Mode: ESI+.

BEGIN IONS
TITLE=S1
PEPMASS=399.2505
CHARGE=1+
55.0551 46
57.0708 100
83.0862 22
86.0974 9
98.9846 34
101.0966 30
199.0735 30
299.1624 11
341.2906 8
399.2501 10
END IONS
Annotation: Ion formula C18H40O7P+; adduct and structure open. tR 8.4 min. Energy setting: 30.
Peak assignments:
399.2501 C18H40O7P+ (precursor)
299.1624 C12H28O6P+
199.0735 C6H16O5P+
101.0966 C6H13O+
98.9846 H4O4P+
83.0862 C6H11+
57.0708 C4H9+
55.0551 C4H7+

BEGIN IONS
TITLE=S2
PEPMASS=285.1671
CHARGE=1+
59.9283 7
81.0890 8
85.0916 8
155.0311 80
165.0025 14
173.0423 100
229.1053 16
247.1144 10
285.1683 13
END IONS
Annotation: Not annotated. tR 8.7 min. Energy setting: 30.

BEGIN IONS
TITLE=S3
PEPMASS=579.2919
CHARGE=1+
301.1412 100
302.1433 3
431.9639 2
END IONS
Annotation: Ion formula C32H44NaO8+; adduct and structure open. tR 8.8 min. Energy setting: 30.
Peak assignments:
301.1412 C16H22NaO4+

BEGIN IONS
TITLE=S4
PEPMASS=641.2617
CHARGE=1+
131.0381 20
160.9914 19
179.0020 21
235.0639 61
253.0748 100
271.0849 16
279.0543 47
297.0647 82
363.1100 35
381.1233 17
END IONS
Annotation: No confident match or formula. tR 8.8 min. Energy setting: 30.

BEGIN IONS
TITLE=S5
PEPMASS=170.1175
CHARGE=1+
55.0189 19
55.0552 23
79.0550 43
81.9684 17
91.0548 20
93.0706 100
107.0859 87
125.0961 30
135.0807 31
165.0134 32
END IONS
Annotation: Ion formula C9H16NO2+; adduct and structure open. tR 9.1 min. Energy setting: 30.
Peak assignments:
135.0807 C9H11O+
125.0961 C8H13O+
107.0859 C8H11+
93.0706 C7H9+
91.0548 C7H7+
79.0550 C6H7+
55.0552 C4H7+
55.0189 C3H3O+

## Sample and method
Organism or sample type: Homo sapiens
Instrument: Thermo Q Exactive Orbitrap
This injection: treatment: normoxia (control); material: cultured cells; strain: T24 bladder cancer cell line; method: positive mode, reversed phase; time: 24 h; chromatography: Reversed phase; Acquity UPLC HSS T3 (150 x 2.1mm,1.8um)
Study: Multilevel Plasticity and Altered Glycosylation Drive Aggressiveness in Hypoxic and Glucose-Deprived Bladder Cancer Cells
